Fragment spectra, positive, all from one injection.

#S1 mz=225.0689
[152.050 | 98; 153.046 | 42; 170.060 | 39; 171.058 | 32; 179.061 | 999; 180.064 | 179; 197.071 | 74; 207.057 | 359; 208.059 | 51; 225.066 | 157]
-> phenazine-1-carboxylic acid, O=C(O)c1cccc2nc3ccccc3nc12; C13H8N2O2, [M+H]+. No standard was run. Estimated probability 0.95. tR 3.4 min.
Peak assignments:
  152.050 C11H6N+ (loss of C2H3NO2)
  179.061 C12H7N2+ (loss of CH2O2)
  197.071 C12H9N2O+ (loss of CO)
  207.057 C13H7N2O+ (loss of H2O)
  225.066 precursor
Candidates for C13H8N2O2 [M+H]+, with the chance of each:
  phenazine-1-carboxylic acid, O=C(O)c1cccc2nc3ccccc3nc12: 95%
  not listed: 5%

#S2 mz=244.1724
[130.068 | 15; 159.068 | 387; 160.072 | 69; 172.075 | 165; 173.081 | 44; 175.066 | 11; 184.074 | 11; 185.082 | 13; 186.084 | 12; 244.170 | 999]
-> HHQ, CCCCCCCc1cc(=O)c2ccccc2[nH]1; C16H21NO, [M+H]+. No standard was run. Estimated probability 0.99. tR 3.9 min.
Peak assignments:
  172.075 C11H10NO+ (piece *CCc1cc(=O)c2ccccc2[nH]1)
  244.170 precursor
Candidates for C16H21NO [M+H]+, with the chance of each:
  HHQ, CCCCCCCc1cc(=O)c2ccccc2[nH]1: 99%
  not listed: 1%

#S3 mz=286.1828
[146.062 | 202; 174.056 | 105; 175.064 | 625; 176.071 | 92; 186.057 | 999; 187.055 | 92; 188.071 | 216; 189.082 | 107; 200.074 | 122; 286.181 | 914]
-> C18H24NO2+; most likely C18H23NO2 as [M+H]+. No structure assigned. Estimated probability 0.94. tR 6.5 min.
Peak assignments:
  174.056 C10H8NO2+
  176.071 C10H10NO2+
  186.057 C11H8NO2+
  188.071 C11H10NO2+ (loss of C7H14)
  286.181 precursor
Candidates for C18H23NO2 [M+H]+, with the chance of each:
  1-hydroxy-2-(non-1-en-1-yl)quinolin-4-one, CCCCCCCC=Cc1cc(=O)c2ccccc2n1O: 30%
  CCCCCCCC=Cc1[nH]c2ccccc2c(=O)c1O (in silico): 12%
  not listed: 58%

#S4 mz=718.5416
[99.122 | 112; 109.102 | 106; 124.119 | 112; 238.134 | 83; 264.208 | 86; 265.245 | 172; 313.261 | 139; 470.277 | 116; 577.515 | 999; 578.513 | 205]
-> Lipid PE 34:1 (C39H76NO8P, [M+H]+); chains and positions are not fixed. Estimated probability 0.97. tR 7.0 min.
Peak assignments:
  109.102 C8H13+
  577.515 C37H69O4+

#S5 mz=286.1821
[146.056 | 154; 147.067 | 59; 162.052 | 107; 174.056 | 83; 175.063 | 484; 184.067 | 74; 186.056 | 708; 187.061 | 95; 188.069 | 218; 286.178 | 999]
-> C18H24NO2+; most likely C18H23NO2 as [M+H]+. No structure assigned. Class: Quinolines and derivatives. Estimated probability 0.93. tR 8.4 min.
Peak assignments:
  174.056 C10H8NO2+
  186.056 C11H8NO2+
  188.069 C11H10NO2+ (loss of C7H14)
  286.178 precursor
Candidates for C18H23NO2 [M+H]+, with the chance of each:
  1-hydroxy-2-(non-1-en-1-yl)quinolin-4-one, CCCCCCCC=Cc1cc(=O)c2ccccc2n1O: 30%
  CCCCCCCC=Cc1[nH]c2ccccc2c(=O)c1O (in silico): 12%
  not listed: 58%

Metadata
Sample origin: Pseudomonas aeruginosa
Acquired on: microTOF LC
Genotype: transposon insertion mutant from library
Strain: PA14
Extract: ethyl acetate/methanol
Study: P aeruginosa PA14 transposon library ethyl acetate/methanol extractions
